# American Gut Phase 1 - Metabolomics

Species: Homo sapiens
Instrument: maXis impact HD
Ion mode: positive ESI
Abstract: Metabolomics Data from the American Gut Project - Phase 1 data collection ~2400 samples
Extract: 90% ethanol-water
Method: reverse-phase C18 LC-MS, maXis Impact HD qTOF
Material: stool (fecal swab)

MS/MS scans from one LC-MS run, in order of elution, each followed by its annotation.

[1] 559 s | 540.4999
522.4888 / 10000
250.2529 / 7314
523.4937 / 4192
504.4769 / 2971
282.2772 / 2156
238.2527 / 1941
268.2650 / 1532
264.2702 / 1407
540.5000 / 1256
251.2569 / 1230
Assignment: The ion is C33H66NO4+. Confidence 1.00.
Assigned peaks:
540.5000 C33H66NO4+ (precursor)
522.4888 C33H64NO3+
504.4769 C33H62NO2+
250.2529 C17H32N+
238.2527 C16H32N+

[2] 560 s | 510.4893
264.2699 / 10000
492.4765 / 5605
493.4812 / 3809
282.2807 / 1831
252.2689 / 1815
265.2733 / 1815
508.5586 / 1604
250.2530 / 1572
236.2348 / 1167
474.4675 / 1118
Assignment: Fragments are those of a ceramide. Mass fits Cer 18:1;O2/14:0, C32H63NO3, as [M+H]+.
Assigned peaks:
492.4765 C32H62NO2+
474.4675 C32H60NO+
252.2689 C17H34N+
250.2530 C17H32N+

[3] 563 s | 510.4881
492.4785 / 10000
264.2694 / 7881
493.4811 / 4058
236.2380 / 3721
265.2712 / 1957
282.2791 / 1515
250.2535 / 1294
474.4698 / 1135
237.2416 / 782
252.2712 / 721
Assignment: Level 3: Cer 32:1;O2 | C32H63NO3 | [M+H]+.
Assigned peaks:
492.4785 C32H62NO2+
282.2791 C18H36NO+
250.2535 C17H32N+

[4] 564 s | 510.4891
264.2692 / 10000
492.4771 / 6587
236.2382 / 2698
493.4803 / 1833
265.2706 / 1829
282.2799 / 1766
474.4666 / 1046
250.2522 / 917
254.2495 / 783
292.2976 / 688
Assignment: Level 3: Cer 18:1;O2/14:0 | C32H63NO3 | [M+H]+.
Assigned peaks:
492.4771 C32H62NO2+
474.4666 C32H60NO+
282.2799 C18H36NO+
264.2692 C18H34N+
250.2522 C17H32N+

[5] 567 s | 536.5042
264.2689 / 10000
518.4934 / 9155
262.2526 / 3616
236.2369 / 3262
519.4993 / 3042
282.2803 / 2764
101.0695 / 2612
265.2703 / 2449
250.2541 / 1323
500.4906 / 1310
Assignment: Cer 34:2;O2, C34H65NO3, [M+H]+; ceramide by its class-specific fragments.
Assigned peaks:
518.4934 C34H64NO2+
264.2689 C18H34N+
262.2526 C18H32N+
236.2369 C16H30N+

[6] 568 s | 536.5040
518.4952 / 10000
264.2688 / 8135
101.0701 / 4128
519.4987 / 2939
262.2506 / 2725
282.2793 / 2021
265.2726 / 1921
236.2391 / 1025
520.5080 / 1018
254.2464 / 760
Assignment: [M+H]+ of Cer 34:2;O2, C34H65NO3 (rule-based lipid annotation).
Assigned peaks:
282.2793 C18H36NO+
264.2688 C18H34N+
254.2464 C16H32NO+

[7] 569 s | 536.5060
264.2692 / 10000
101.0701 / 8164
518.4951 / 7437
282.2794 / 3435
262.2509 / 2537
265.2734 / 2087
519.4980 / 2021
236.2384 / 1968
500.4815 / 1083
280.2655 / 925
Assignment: Lipid: Cer 18:1;O2/16:1 (C34H65NO3, [M+H]+). Double-bond positions are not determined.
Assigned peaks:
500.4815 C34H62NO+
282.2794 C18H36NO+
264.2692 C18H34N+

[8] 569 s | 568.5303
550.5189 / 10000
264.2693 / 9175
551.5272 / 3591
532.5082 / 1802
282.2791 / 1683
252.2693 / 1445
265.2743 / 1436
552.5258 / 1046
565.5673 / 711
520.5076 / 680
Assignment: Likely formula C35H69NO4 ([M+H]+, ion C35H70NO4+). Likely class: Sphingolipids. Confidence 1.00.
Assigned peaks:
550.5189 C35H68NO3+
532.5082 C35H66NO2+
520.5076 C34H66NO2+
282.2791 C18H36NO+
264.2693 C18H34N+
252.2693 C17H34N+

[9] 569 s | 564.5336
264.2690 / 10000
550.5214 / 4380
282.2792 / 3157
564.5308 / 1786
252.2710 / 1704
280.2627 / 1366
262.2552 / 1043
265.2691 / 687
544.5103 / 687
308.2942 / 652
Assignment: Cer 18:1;O2/18:1, C36H69NO3, [M+H]+; ceramide by its class-specific fragments.
Assigned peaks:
564.5308 C36H70NO3+ (precursor)
308.2942 C20H38NO+
282.2792 C18H36NO+
280.2627 C18H34NO+
264.2690 C18H34N+

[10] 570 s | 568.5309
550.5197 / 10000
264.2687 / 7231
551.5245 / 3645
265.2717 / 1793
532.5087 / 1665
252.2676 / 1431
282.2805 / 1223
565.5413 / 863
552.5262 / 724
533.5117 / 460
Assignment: Likely formula C35H69NO4 ([M+H]+, ion C35H70NO4+). Likely class: Sphingolipids. Confidence 0.98.
Assigned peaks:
550.5197 C35H68NO3+
532.5087 C35H66NO2+
264.2687 C18H34N+
252.2676 C17H34N+

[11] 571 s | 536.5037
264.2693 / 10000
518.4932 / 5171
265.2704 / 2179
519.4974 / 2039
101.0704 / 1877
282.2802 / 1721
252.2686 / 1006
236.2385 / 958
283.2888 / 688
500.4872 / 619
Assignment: Fragments are those of a ceramide. Mass fits Cer 18:1;O2/16:1, C34H65NO3, as [M+H]+.
Assigned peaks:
518.4932 C34H64NO2+
264.2693 C18H34N+
252.2686 C17H34N+

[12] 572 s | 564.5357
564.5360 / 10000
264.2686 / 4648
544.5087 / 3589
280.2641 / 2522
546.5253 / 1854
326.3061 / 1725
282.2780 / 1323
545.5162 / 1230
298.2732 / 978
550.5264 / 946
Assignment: Level 3: Cer 18:1;O2/18:1 | C36H69NO3 | [M+H]+.
Assigned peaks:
564.5360 C36H70NO3+ (precursor)
546.5253 C36H68NO2+
545.5162 C36H67NO2+•
326.3061 C20H40NO2+
298.2732 C18H36NO2+
282.2780 C18H36NO+
280.2641 C18H34NO+
264.2686 C18H34N+

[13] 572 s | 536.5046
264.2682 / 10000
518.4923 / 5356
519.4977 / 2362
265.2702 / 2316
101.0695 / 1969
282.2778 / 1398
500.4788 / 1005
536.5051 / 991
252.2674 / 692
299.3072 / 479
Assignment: Lipid: Cer 18:1;O2/16:1 (C34H65NO3, [M+H]+).
Assigned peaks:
536.5051 C34H66NO3+ (precursor)
518.4923 C34H64NO2+
282.2778 C18H36NO+
264.2682 C18H34N+
252.2674 C17H34N+

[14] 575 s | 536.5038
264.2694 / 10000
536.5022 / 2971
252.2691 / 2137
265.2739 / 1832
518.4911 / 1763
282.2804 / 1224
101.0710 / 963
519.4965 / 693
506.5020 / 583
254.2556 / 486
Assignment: Cer 18:1;O2/16:1, C34H65NO3, [M+H]+; ceramide by its class-specific fragments. Double-bond positions are not determined.
Assigned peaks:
536.5022 C34H66NO3+ (precursor)
518.4911 C34H64NO2+
252.2691 C17H34N+

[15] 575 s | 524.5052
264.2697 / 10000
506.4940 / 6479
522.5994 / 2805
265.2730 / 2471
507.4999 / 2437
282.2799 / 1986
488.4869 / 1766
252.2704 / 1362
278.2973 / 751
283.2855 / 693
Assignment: ceramide; Cer 18:1;O2/15:0; C33H65NO3; [M+H]+. Double-bond positions are not determined.
Assigned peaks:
506.4940 C33H64NO2+
282.2799 C18H36NO+

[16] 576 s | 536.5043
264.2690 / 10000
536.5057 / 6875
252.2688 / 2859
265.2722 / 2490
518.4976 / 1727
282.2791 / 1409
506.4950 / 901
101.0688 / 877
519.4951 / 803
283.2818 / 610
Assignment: Fragments are those of a ceramide. Mass fits Cer 18:1;O2/16:1, C34H65NO3, as [M+H]+.
Assigned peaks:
536.5057 C34H66NO3+ (precursor)
282.2791 C18H36NO+
264.2690 C18H34N+
252.2688 C17H34N+

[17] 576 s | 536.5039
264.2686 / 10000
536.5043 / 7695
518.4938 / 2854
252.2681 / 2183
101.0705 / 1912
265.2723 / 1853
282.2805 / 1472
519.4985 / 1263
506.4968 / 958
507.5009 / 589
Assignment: Lipid: Cer 18:1;O2/16:1 (C34H65NO3, [M+H]+).
Assigned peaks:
536.5043 C34H66NO3+ (precursor)
518.4938 C34H64NO2+
264.2686 C18H34N+
252.2681 C17H34N+

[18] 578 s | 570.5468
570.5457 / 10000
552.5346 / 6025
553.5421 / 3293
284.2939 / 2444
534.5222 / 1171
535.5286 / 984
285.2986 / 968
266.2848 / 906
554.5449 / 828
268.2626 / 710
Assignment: [M+H]+ of Cer 35:0;O3, C35H71NO4. Confidence 0.94.
Assigned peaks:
570.5457 C35H72NO4+ (precursor)
552.5346 C35H70NO3+
534.5222 C35H68NO2+
284.2939 C18H38NO+
268.2626 C17H34NO+
266.2848 C18H36N+

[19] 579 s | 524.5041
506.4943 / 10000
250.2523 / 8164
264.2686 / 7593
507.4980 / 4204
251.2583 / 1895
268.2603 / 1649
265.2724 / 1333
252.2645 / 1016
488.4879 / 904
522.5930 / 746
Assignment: Lipid: Cer 33:1;O2 (C33H65NO3, [M+H]+). Sum composition; the individual chains are not resolved.
Assigned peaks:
506.4943 C33H64NO2+
264.2686 C18H34N+
250.2523 C17H32N+

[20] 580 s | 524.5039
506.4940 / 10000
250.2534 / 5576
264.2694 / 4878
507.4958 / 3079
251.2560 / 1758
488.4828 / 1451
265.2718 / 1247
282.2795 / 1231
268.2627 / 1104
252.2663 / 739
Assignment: Cer 33:1;O2, C33H65NO3, [M+H]+; ceramide by its class-specific fragments.
Assigned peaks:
506.4940 C33H64NO2+
488.4828 C33H62NO+
282.2795 C18H36NO+
268.2627 C17H34NO+
250.2534 C17H32N+
